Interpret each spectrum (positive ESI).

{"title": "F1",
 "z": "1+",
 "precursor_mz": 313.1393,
 "peaks": [[313.140,238,"C14H21N2O6+ precursor"],[267.134,999,"C13H19N2O4+ (loss of CH2O2)"],[251.139,128,"C13H19N2O3+ (loss of CH2O3)"],[249.124,370,"C13H17N2O3+ (loss of CH2O2 + H2O)"],[222.113,161,"C12H16NO3+ (loss of C2H5NO3)"],[209.027,269],[206.118,63,"C12H16NO2+ (loss of C2H5NO4)"],[205.134,67,"C12H17N2O+ (loss of C2H4O5)"],[204.102,193,"C12H14NO2+ (loss of C2H7NO4)"],[197.129,504,"C10H17N2O2+ (loss of C4H4O4)"],[178.086,70,"C10H12NO2+ (loss of C4H9NO4)"],[134.097,825,"C9H12N+ (loss of C5H9NO6)"],[130.087,80,"C6H12NO2+ (loss of C8H9NO4)"],[116.071,67,"C5H10NO2+ (loss of C9H11NO4)"],[86.097,86,"C5H12N+"],[84.081,794,"C5H10N+"],[73.029,72,"C3H5O2+"],[70.066,114,"C4H8N+"]]}
Best ion formula, uncertain: C14H21N2O6+. It comes off at 8.9 min.
Ranked candidates for C14H17NO6 [M+NH4]+: 2-[[(1R)-1-carboxy-2-phenylethyl]amino]pentanedioic acid, O=C(O)CCC(NC(Cc1ccccc1)C(=O)O)C(=O)O (0.12); none of these (0.88)

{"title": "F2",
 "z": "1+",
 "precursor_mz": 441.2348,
 "peaks": [[357.181,55],[326.208,77,"C16H28N3O4+ (loss of C4H5NO3)"],[310.140,46,"C14H20N3O5+ (loss of C6H13NO2)"],[292.130,47,"C14H18N3O4+ (loss of C6H15NO3)"],[229.154,518,"C11H21N2O3+"],[213.087,213,"C9H13N2O4+"],[196.061,183,"C9H10NO4+"],[185.092,733,"C8H13N2O3+"],[171.077,99,"C7H11N2O3+"],[167.082,110,"C8H11N2O2+"],[125.071,76,"C6H9N2O+"],[88.040,38],[86.097,39],[70.066,999,"C4H8N+"]]}
C20H33N4O7+; most likely C20H32N4O7 as [M+H]+. No structure assigned. Class: Polypeptides. It comes off at 8.9 min.

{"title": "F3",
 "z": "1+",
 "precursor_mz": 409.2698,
 "peaks": [[373.249,306,"C22H33N2O3+ (loss of 2 H2O)"],[355.239,188,"C22H31N2O2+ (loss of 3 H2O)"],[338.212,283,"C22H28NO2+ (loss of H9NO3)"],[312.193,259,"C17H28O5+•"],[267.139,404],[221.131,182,"C12H17N2O2+ (loss of C10H20O3)"],[218.118,282,"C13H16NO2+ (loss of C9H21NO3)"],[215.140,239,"C10H19N2O3+ (loss of C12H18O2)"],[201.124,659,"C9H17N2O3+"],[156.077,227],[136.076,193,"C8H10NO+"],[126.055,214,"C6H8NO2+"],[116.071,246,"C5H10NO2+"],[86.097,371,"C5H12N+"],[84.082,309,"C5H10N+"],[81.071,184,"C6H9+"],[72.082,999,"C4H10N+"],[70.066,631,"C4H8N+"]]}
C22H37N2O5+; most likely C22H36N2O5 as [M+H]+. No structure assigned. It comes off at 8.9 min.

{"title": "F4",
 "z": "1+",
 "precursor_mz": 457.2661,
 "peaks": [[351.087,211],[325.108,117],[245.045,266,"C13H9O5+"],[243.134,226,"C11H19N2O4+"],[229.154,133],[229.119,371,"C10H17N2O4+"],[227.103,140,"C10H15N2O4+"],[215.139,427,"C10H19N2O3+"],[211.144,172,"C11H19N2O2+"],[201.124,383,"C9H17N2O3+"],[183.150,579,"C10H19N2O+"],[183.114,143,"C9H15N2O2+"],[151.039,153,"C8H7O3+"],[116.071,599,"C5H10NO2+"],[86.097,766,"C5H12N+"],[84.081,149,"C5H10N+"],[72.082,906,"C4H10N+"],[70.066,999,"C4H8N+"]]}
C21H37N4O7+; most likely C21H36N4O7 as [M+H]+. No structure assigned. Class: Polypeptides. It comes off at 8.9 min.
Ranked candidates for C21H36N4O7 [M+H]+: CC(C)CC(NC(=O)C1CCCN1)C(=O)NC(CCC(=O)O)C(=O)NC(C(=O)O)C(C)C (in silico) (0.09); CCC(C)C(NC(=O)C1CCCN1)C(=O)NC(CCC(=O)O)C(=O)NC(C(=O)O)C(C)C (in silico) (0.05); none of these (0.86)

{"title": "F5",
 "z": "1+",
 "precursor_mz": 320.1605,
 "peaks": [[320.161,109,"C16H22N3O4+ precursor"],[302.150,999,"C16H20N3O3+ (loss of H2O)"],[287.127,33],[284.140,134,"C16H18N3O2+ (loss of 2 H2O)"],[275.139,59,"C15H19N2O3+ (loss of CH3NO)"],[274.156,34],[269.117,32],[189.041,35],[188.071,39],[177.103,50,"C10H13N2O+ (loss of C6H9NO3)"],[120.081,58,"C8H10N+"],[116.071,135,"C5H10NO2+"],[86.097,62,"C5H12N+"],[84.081,76,"C5H10N+"],[70.066,69,"C4H8N+"]]}
C16H22N3O4+; most likely C16H21N3O4 as [M+H]+. No structure assigned. It comes off at 9.0 min.
Ranked candidates for C16H21N3O4 [M+H]+: Gly-Phe-Pro, NCC(=O)NC(Cc1ccccc1)C(=O)N1CCCC1C(=O)O (0.35); Phe-Gly-Pro, NC(Cc1ccccc1)C(=O)NCC(=O)N1CCCC1C(=O)O (0.08); none of these (0.57)

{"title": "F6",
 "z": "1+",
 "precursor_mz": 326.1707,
 "peaks": [[309.145,319,"C15H21N2O5+ (loss of NH3)"],[308.027,368],[295.020,47],[261.032,141],[260.024,75],[233.037,113],[229.155,70,"C11H21N2O3+ (loss of C4H3NO2)"],[213.124,130,"C10H17N2O3+ (loss of C5H7NO2)"],[212.092,84,"C10H14NO4+ (loss of C5H10N2O)"],[211.108,161,"C10H15N2O3+ (loss of C5H9NO2)"],[194.082,58,"C10H12NO3+ (loss of C5H12N2O2)"],[184.097,40],[183.113,169,"C9H15N2O2+ (loss of C6H9NO3)"],[138.092,47,"C8H12NO+ (loss of C7H12N2O4)"],[116.071,52,"C5H10NO2+"],[114.055,71,"C5H8NO2+"],[84.081,65,"C5H10N+"],[70.066,999,"C4H8N+"]]}
C15H24N3O5+; most likely C15H23N3O5 as [M+H]+. No structure assigned. It comes off at 9.0 min.

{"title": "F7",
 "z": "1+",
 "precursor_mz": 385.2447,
 "peaks": [[229.155,557,"C11H21N2O3+ (loss of C7H12N2O2)"],[215.139,476,"C10H19N2O3+ (loss of C8H14N2O2)"],[183.149,50,"C10H19N2O+"],[171.113,38],[169.134,35],[156.077,75,"C6H10N3O2+"],[143.118,91,"C7H15N2O+"],[130.087,52,"C6H12NO2+"],[129.103,135,"C6H13N2O+"],[120.081,41,"C8H10N+"],[116.071,159,"C5H10NO2+"],[110.072,103,"C5H8N3+"],[86.097,165,"C5H12N+"],[84.081,158,"C5H10N+"],[72.082,205,"C4H10N+"],[70.066,999,"C4H8N+"]]}
C18H33N4O5+; most likely C18H32N4O5 as [M+H]+. No structure assigned. Class: Polypeptides. It comes off at 9.0 min.

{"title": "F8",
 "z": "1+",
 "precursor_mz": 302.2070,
 "peaks": [[171.113,68,"C8H15N2O2+ (loss of C6H13NO2)"],[159.092,58,"C10H11N2+ (loss of C4H17NO4)"],[143.118,999,"C7H15N2O+ (loss of C7H13NO3)"],[132.102,111,"C6H14NO2+ (loss of C8H14N2O2)"],[86.097,439,"C5H12N+"],[75.056,129,"C2H7N2O+"]]}
C14H28N3O4+; most likely C14H27N3O4 as [M+H]+. No structure assigned. It comes off at 9.0 min.
Ranked candidates for C14H27N3O4 [M+H]+: Gly-Ile-Ile, CCC(C)C(NC(=O)C(NC(=O)CN)C(C)CC)C(=O)O (0.17); Gly-Leu-Ile, CCC(C)C(NC(=O)C(CC(C)C)NC(=O)CN)C(=O)O (0.05); Gly-Ile-Leu, CCC(C)C(NC(=O)CN)C(=O)NC(CC(C)C)C(=O)O (0.04); none of these (0.74)

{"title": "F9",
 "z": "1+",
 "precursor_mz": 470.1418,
 "peaks": [[341.099,48,"C15H13N6O4+ (loss of C5H7NO3)"],[313.104,170],[296.097,44],[295.093,999],[176.057,117],[120.045,47,"C7H6NO+"]]}
C20H20N7O7+; most likely C20H19N7O7 as [M+H]+. No structure assigned. Class: Carboxylic acids and derivatives. It comes off at 9.0 min.
Ranked candidates for C20H19N7O7 [M+H]+: N=c1nc(O)c2nc(CN(C=O)c3ccc(C(=O)NC(CCC(=O)O)C(=O)O)cc3)cnc2[nH]1 (0.45); none of these (0.55)

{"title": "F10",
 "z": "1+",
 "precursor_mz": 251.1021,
 "peaks": [[251.103,573,"C12H15N2O4+ precursor"],[233.092,999,"C12H13N2O3+ (loss of H2O)"],[221.092,35],[207.077,299,"C10H11N2O3+ (loss of C2H4O)"],[205.098,173,"C11H13N2O2+ (loss of CH2O2)"],[203.082,49,"C11H11N2O2+ (loss of CH4O2)"],[84.081,56,"C5H10N+ (loss of C7H5NO4)"]]}
The ion is C12H15N2O4+. It comes off at 9.0 min.

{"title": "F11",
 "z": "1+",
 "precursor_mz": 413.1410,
 "peaks": [[395.291,40],[377.280,83],[281.099,405],[162.041,866],[136.062,999],[120.066,209,"C4H10NO3+ (piece *NC(C(=O)O)C(C)O)"],[86.097,40],[84.081,40],[72.082,63],[70.066,69]]}
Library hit: N6-Threonylcarbamoyladenosine; C15H20N6O8; [M+H]+; CC(O)C(NC(=O)Nc1ncnc2c1ncn2C1OC(CO)C(O)C1O)C(=O)O. (Purine nucleosides). It comes off at 9.0 min.

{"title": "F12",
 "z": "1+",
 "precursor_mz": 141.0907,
 "peaks": [[141.091,315,"C8H13O2+ precursor"],[123.117,117],[123.081,460,"C8H11O+ (loss of H2O)"],[113.964,256],[99.081,525,"C6H11O+ (loss of C2H2O)"],[97.066,124,"C6H9O+ (loss of C2H4O)"],[95.086,999,"C7H11+ (loss of CH2O2)"],[95.050,185,"C6H7O+ (loss of C2H6O)"],[83.086,73,"C6H11+ (loss of C2H2O2)"],[83.050,115,"C5H7O+ (loss of C3H6O)"],[81.071,460,"C6H9+ (loss of C2H4O2)"],[79.055,98,"C6H7+ (loss of C2H6O2)"],[71.050,132,"C4H7O+ (loss of C4H6O)"],[67.055,307,"C5H7+ (loss of C3H6O2)"],[57.071,93,"C4H9+ (loss of C4H4O2)"],[57.034,144,"C3H5O+ (loss of C5H8O)"],[56.943,80],[55.055,83,"C4H7+ (loss of C4H6O2)"]]}
C8H13O2+; most likely C8H12O2 as [M+H]+. No structure assigned. It comes off at 9.0 min.

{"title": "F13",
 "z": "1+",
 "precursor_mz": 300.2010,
 "peaks": [[283.176,69,"C12H27O7+ (loss of NH3)"],[177.112,100],[133.086,506,"C6H13O3+ (loss of C6H17NO4)"],[89.060,999,"C4H9O2+"]]}
Hexaethylene glycol, OCCOCCOCCOCCOCCOCCO or a close isomer (C12H26O7, [M+NH4]+). Class: Organooxygen compounds. It comes off at 9.0 min.
Ranked candidates for C12H26O7 [M+NH4]+: Hexaethylene glycol, OCCOCCOCCOCCOCCOCCO (0.47); none of these (0.53)

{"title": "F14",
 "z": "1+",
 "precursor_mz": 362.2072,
 "peaks": [[345.182,48,"C19H25N2O4+ (loss of NH3)"],[316.118,95],[265.155,90,"C14H21N2O3+ (loss of C5H7NO)"],[263.139,154,"C14H19N2O3+ (loss of C5H9NO)"],[247.144,573,"C14H19N2O2+ (loss of C5H9NO2)"],[245.129,57,"C14H17N2O2+ (loss of C5H11NO2)"],[230.118,247,"C14H16NO2+ (loss of C5H12N2O2)"],[219.150,77,"C13H19N2O+ (loss of C6H9NO3)"],[217.134,363,"C13H17N2O+ (loss of C6H11NO3)"],[202.123,53,"C13H16NO+ (loss of C6H12N2O3)"],[120.081,999,"C8H10N+"],[116.071,747,"C5H10NO2+"],[100.076,110,"C5H10NO+"],[89.060,64],[86.097,89,"C5H12N+"],[84.081,144,"C5H10N+"],[72.082,97,"C4H10N+"],[70.066,817,"C4H8N+"]]}
C19H28N3O4+; most likely C19H27N3O4 as [M+H]+. No structure assigned. Class: Carboxylic acids and derivatives. It comes off at 9.1 min.
Ranked candidates for C19H27N3O4 [M+H]+: NCCCCC(=O)NC(Cc1ccccc1)C(=O)N1CCCC1C(=O)O (in silico) (0.17); Val-Phe-Pro, CC(C)C(N)C(=O)NC(Cc1ccccc1)C(=O)N1CCCC1C(=O)O (0.04); none of these (0.79)

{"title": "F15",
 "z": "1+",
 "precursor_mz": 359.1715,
 "peaks": [[325.176,51],[245.186,50],[244.108,163,"C13H14N3O2+ (loss of C5H9NO2)"],[228.135,101,"C10H18N3O3+ (loss of C8H5NO)"],[217.134,72,"C13H17N2O+ (loss of C5H6N2O3)"],[216.113,335,"C12H14N3O+ (loss of C6H9NO3)"],[200.140,999,"C9H18N3O2+ (loss of C9H5NO2)"],[199.087,39],[187.087,223,"C11H11N2O+ (loss of C7H12N2O3)"],[183.113,208,"C9H15N2O2+ (loss of C9H8N2O2)"],[155.118,117,"C8H15N2O+"],[132.102,62,"C6H14NO2+"],[132.081,246,"C9H10N+"],[116.071,708,"C5H10NO2+"],[86.097,720,"C5H12N+"],[85.040,77,"C3H5N2O+"],[84.081,77,"C5H10N+"],[70.066,200,"C4H8N+"]]}
C18H23N4O4+; most likely C18H22N4O4 as [M+H]+. No structure assigned. Class: Carboxylic acids and derivatives. It comes off at 9.1 min.
Ranked candidates for C18H22N4O4 [M+H]+: NCC(=O)NC(Cc1c[nH]c2ccccc12)C(=O)N1CCCC1C(=O)O (0.59); none of these (0.41)

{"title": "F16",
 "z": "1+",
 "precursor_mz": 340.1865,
 "peaks": [[340.187,999,"C16H26N3O5+ precursor"],[322.175,273],[296.198,196,"C15H26N3O3+ (loss of CO2)"],[294.182,176,"C15H24N3O3+ (loss of CH2O2)"],[225.160,182,"C12H21N2O2+ (loss of C4H5NO3)"],[201.124,135,"C9H17N2O3+ (loss of C7H9NO2)"],[197.129,408,"C10H17N2O2+ (loss of C6H9NO3)"],[156.077,301,"C6H10N3O2+ (loss of C10H16O3)"],[134.097,204,"C9H12N+"],[130.087,164,"C6H12NO2+"],[128.071,143,"C6H10NO2+"],[116.071,428,"C5H10NO2+"],[114.067,252,"C4H8N3O+"],[110.072,324,"C5H8N3+"],[86.097,426,"C5H12N+"],[84.082,554,"C5H10N+"],[72.082,547,"C4H10N+"],[70.066,413,"C4H8N+"]]}
Best ion formula, uncertain: C16H26N3O5+. Another ion of the same compound would help confirm this. It comes off at 9.1 min.

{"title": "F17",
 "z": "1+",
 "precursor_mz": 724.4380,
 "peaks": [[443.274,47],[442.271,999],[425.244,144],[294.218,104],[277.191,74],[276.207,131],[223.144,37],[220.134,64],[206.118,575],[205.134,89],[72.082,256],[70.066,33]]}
Not annotated. It comes off at 9.1 min.

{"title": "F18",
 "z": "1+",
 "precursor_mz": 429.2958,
 "peaks": [[411.286,161,"C22H39N2O5+ (loss of H2O)"],[393.275,319,"C22H37N2O4+ (loss of 2 H2O)"],[375.265,416,"C22H35N2O3+ (loss of 3 H2O)"],[358.237,160],[357.254,399,"C22H33N2O2+ (loss of H8O4)"],[340.228,607,"C22H30NO2+ (loss of H11NO4)"],[323.092,285],[311.197,277,"C16H27N2O4+ (loss of C6H14O2)"],[305.081,170],[293.187,169],[137.060,515,"C8H9O2+"],[130.087,229,"C6H12NO2+"],[116.071,322,"C5H10NO2+"],[110.072,130],[86.097,489,"C5H12N+"],[84.081,426,"C5H10N+"],[72.082,999,"C4H10N+"],[70.066,872,"C4H8N+"]]}
C22H41N2O6+; most likely C22H40N2O6 as [M+H]+. No structure assigned. It comes off at 9.1 min.

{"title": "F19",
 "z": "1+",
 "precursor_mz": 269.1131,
 "peaks": [[223.108,54,"C11H15N2O3+ (loss of CH2O2)"],[205.097,999,"C11H13N2O2+ (loss of CH2O2 + H2O)"],[197.129,104,"C10H17N2O2+ (loss of C2O3)"],[178.086,754,"C10H12NO2+ (loss of C2H5NO3)"],[161.107,359,"C10H13N2+ (loss of C2H4O5)"],[134.097,473,"C9H12N+ (loss of C3H5NO5)"],[130.087,53,"C6H12NO2+ (loss of C6H5NO3)"],[84.081,78,"C5H10N+ (loss of C7H7NO5)"]]}
The ion is C12H17N2O5+. Class: Carboxylic acids and derivatives. It comes off at 9.1 min.

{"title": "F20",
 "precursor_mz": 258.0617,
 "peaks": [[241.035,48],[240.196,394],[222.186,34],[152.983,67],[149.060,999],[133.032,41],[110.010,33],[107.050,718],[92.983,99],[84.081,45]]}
No annotation. It comes off at 9.2 min.

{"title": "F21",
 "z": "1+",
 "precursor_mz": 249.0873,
 "peaks": [[249.087,127,"C12H13N2O4+ precursor"],[231.076,370,"C12H11N2O3+ (loss of H2O)"],[213.066,408,"C12H9N2O2+ (loss of 2 H2O)"],[205.097,92,"C11H13N2O2+ (loss of CO2)"],[203.082,75,"C11H11N2O2+ (loss of CH2O2)"],[187.087,999,"C11H11N2O+ (loss of CH2O3)"],[185.071,53,"C11H9N2O+ (loss of CH2O2 + H2O)"],[177.066,109,"C9H9N2O2+ (loss of C3H4O2)"],[159.092,294,"C10H11N2+ (loss of C2H2O4)"]]}
C12H13N2O4+; most likely C12H12N2O4 as [M+H]+. No structure assigned. It comes off at 9.2 min.

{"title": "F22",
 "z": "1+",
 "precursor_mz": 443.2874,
 "peaks": [[296.097,73],[229.155,151,"C11H21N2O3+"],[229.118,159,"C10H17N2O4+"],[215.139,719,"C10H19N2O3+"],[213.087,88,"C9H13N2O4+"],[207.121,107],[206.118,212,"C12H16NO2+"],[201.124,328,"C9H17N2O3+"],[188.071,94,"C11H10NO2+"],[187.144,999,"C9H19N2O2+"],[185.092,104,"C8H13N2O3+"],[138.055,87,"C7H8NO2+"],[126.055,101,"C6H8NO2+"],[116.071,523,"C5H10NO2+"],[86.097,813,"C5H12N+"],[84.081,74,"C5H10N+"],[72.082,362,"C4H10N+"],[70.066,274,"C4H8N+"]]}
C21H39N4O6+; most likely C21H38N4O6 as [M+H]+. No structure assigned. It comes off at 9.2 min.
Ranked candidates for C21H38N4O6 [M+H]+: CCC(C)C(NC(=O)C(N)C(C)O)C(=O)NC(C(=O)N1CCCC1C(=O)O)C(C)CC (in silico) (0.07); CCC(C)C(NC(=O)C(N)C(C)O)C(=O)NC(CC(C)C)C(=O)N1CCCC1C(=O)O (in silico) (0.04); none of these (0.89)

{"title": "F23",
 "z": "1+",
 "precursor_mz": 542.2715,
 "peaks": [[331.187,199,"C15H27N2O6+"],[313.177,402,"C15H25N2O5+"],[296.124,202,"C13H18N3O5+"],[295.166,640,"C15H23N2O4+"],[293.150,265,"C15H21N2O4+"],[279.171,646,"C15H23N2O3+"],[279.135,257,"C14H19N2O4+"],[269.150,219,"C13H21N2O4+"],[265.155,999,"C14H21N2O3+"],[251.139,290,"C13H19N2O3+"],[221.129,384,"C12H17N2O2+"],[187.145,451,"C9H19N2O2+"],[169.134,211,"C9H17N2O+"],[156.077,213,"C6H10N3O2+"],[116.071,228,"C5H10NO2+"],[100.076,305,"C5H10NO+"],[86.097,901,"C5H12N+"],[70.066,441,"C4H8N+"]]}
C25H40N3O10+; most likely C25H39N3O10 as [M+H]+. No structure assigned. It comes off at 9.2 min.
Ranked candidates for C25H39N3O10 [M+H]+: CC(C)CC(NC(=O)C(NCC(=O)C(O)C(O)C(O)CO)C(C)O)C(=O)NC(Cc1ccccc1)C(=O)O (in silico) (0.16); CCC(C)C(NC(=O)C(NCC(=O)C(O)C(O)C(O)CO)C(C)O)C(=O)NC(Cc1ccccc1)C(=O)O (in silico) (0.03); none of these (0.81)

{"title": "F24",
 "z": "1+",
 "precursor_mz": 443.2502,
 "peaks": [[296.097,77],[229.153,200],[229.118,910,"C10H17N2O4+"],[215.139,821,"C10H19N2O3+"],[213.087,92,"C9H13N2O4+"],[207.121,47],[206.118,139,"C12H16NO2+"],[201.124,999,"C9H17N2O3+"],[188.071,165,"C11H10NO2+"],[187.144,466,"C9H19N2O2+"],[185.092,75,"C8H13N2O3+"],[138.055,63,"C7H8NO2+"],[126.055,73,"C6H8NO2+"],[116.071,656,"C5H10NO2+"],[86.097,505,"C5H12N+"],[84.081,57,"C5H10N+"],[72.082,613,"C4H10N+"],[70.066,249,"C4H8N+"]]}
C20H35N4O7+; most likely C20H34N4O7 as [M+H]+. No structure assigned. It comes off at 9.2 min.

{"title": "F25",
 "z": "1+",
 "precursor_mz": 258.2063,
 "peaks": [[258.207,999,"C14H28NO3+ precursor"],[241.199,15],[240.196,424,"C14H26NO2+ (loss of H2O)"],[222.186,42,"C14H24NO+ (loss of 2 H2O)"],[149.060,114],[130.087,16],[107.050,141,"C7H7O+ (loss of C7H21NO2)"],[95.086,14],[92.983,17],[86.097,19,"C5H12N+ (loss of C9H16O3)"],[84.081,81,"C5H10N+ (loss of C9H18O3)"],[70.066,39,"C4H8N+ (loss of C10H20O3)"]]}
C14H28NO3+; most likely C14H27NO3 as [M+H]+. No structure assigned. It comes off at 9.2 min.
Ranked candidates for C14H27NO3 [M+H]+: CC1NC(CCCCCCCC(=O)O)CCC1O (0.14); none of these (0.86)

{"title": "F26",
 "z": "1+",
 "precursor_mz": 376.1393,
 "peaks": [[376.140,52,"C19H22NO7+ precursor"],[359.113,197,"C19H19O7+ (loss of NH3)"],[341.103,66,"C19H17O6+ (loss of H2O + NH3)"],[330.134,721,"C18H20NO5+ (loss of CH2O2)"],[323.092,142,"C19H15O5+ (loss of 2 H2O + NH3)"],[313.107,585,"C18H17O5+ (loss of CH5NO2)"],[312.123,453,"C18H18NO4+ (loss of CH2O2 + H2O)"],[299.092,121,"C17H15O5+ (loss of C2H7NO2)"],[297.113,307,"C18H17O4+ (loss of CH5NO3)"],[295.097,999,"C18H15O4+ (loss of CH7NO3)"],[281.081,72,"C17H13O4+ (loss of C2H9NO3)"],[255.102,143,"C16H15O3+ (loss of C3H7NO4)"],[253.086,109,"C16H13O3+ (loss of C3H9NO4)"],[233.165,124],[120.081,124,"C8H10N+"],[116.071,223,"C5H10NO2+"],[86.097,187,"C5H12N+"],[70.066,84,"C4H8N+"]]}
The ion is C19H22NO7+. It comes off at 9.2 min.

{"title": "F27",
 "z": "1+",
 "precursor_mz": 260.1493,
 "peaks": [[225.112,75,"C12H17O4+ (loss of H2O + NH3)"],[214.144,446,"C11H20NO3+ (loss of CH2O2)"],[196.134,999,"C11H18NO2+ (loss of CH2O2 + H2O)"],[189.113,164,"C9H17O4+ (loss of C3H5NO)"],[189.092,38],[187.133,367,"C10H19O3+ (loss of C2H3NO2)"],[171.102,69,"C9H15O3+ (loss of C3H7NO2)"],[169.123,61,"C10H17O2+ (loss of C2H5NO3)"],[151.112,47,"C10H15O+ (loss of C2H7NO4)"],[133.102,111,"C10H13+ (loss of C2H9NO5)"],[125.096,92,"C8H13O+ (loss of C4H9NO4)"],[123.117,230,"C9H15+ (loss of C3H7NO5)"],[97.102,46,"C7H13+ (loss of C5H9NO5)"],[84.081,85,"C5H10N+ (loss of C7H12O5)"],[83.086,41,"C6H11+ (loss of C6H11NO5)"],[81.071,46,"C6H9+ (loss of C6H13NO5)"],[74.024,423,"C2H4NO2+ (loss of C10H18O3)"],[70.029,44,"C3H4NO+ (loss of C9H18O4)"]]}
C12H22NO5+; most likely C12H21NO5 as [M+H]+. No structure assigned. It comes off at 9.2 min.
Ranked candidates for C12H21NO5 [M+H]+: NC(CC(=O)CCCCCCCC(=O)O)C(=O)O (in silico) (0.13); none of these (0.87)

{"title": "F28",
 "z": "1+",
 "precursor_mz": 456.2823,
 "peaks": [[315.135,51],[229.155,999,"C11H21N2O3+"],[228.135,98,"C10H18N3O3+"],[212.104,41,"C9H14N3O3+"],[206.118,45,"C12H16NO2+"],[200.140,499,"C9H18N3O2+"],[183.150,115,"C10H19N2O+"],[183.113,89,"C9H15N2O2+"],[156.077,51,"C6H10N3O2+"],[155.118,75,"C8H15N2O+"],[141.102,44,"C7H13N2O+"],[130.087,45,"C6H12NO2+"],[116.071,109,"C5H10NO2+"],[110.072,62,"C5H8N3+"],[86.097,415,"C5H12N+"],[84.081,103,"C5H10N+"],[72.082,85,"C4H10N+"],[70.066,832,"C4H8N+"]]}
C21H38N5O6+; most likely C21H37N5O6 as [M+H]+. No structure assigned. Class: Polypeptides. It comes off at 9.2 min.

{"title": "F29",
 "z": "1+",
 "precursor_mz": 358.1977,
 "peaks": [[244.109,38],[243.134,223,"C11H19N2O4+ (loss of C5H9NO2)"],[229.155,104,"C11H21N2O3+ (loss of C5H7NO3)"],[217.098,33],[216.114,91],[187.087,52,"C11H11N2O+ (loss of C5H17NO5)"],[143.118,30],[132.081,53,"C9H10N+"],[130.087,35],[116.071,896,"C5H10NO2+"],[114.067,36],[86.097,999,"C5H12N+"],[84.081,125,"C5H10N+"],[72.082,49,"C4H10N+"],[70.066,181,"C4H8N+"]]}
C16H28N3O6+; most likely C16H27N3O6 as [M+H]+. No structure assigned. Class: Carboxylic acids and derivatives. It comes off at 9.3 min.
Ranked candidates for C16H27N3O6 [M+H]+: CCC(C)C(NC(=O)C(CO)NC(C)=O)C(=O)N1CCCC1C(=O)O (in silico) (0.12); none of these (0.88)

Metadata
Organism or sample type: Mus musculus
Mass spectrometer: Q-Exactive
Study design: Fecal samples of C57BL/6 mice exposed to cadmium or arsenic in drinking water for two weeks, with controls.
Medium: drinking water
Material: feces
Time: 2 weeks exposure
Strain: C57BL/6
Method: nanoLC Q-Exactive positive DDA
Project: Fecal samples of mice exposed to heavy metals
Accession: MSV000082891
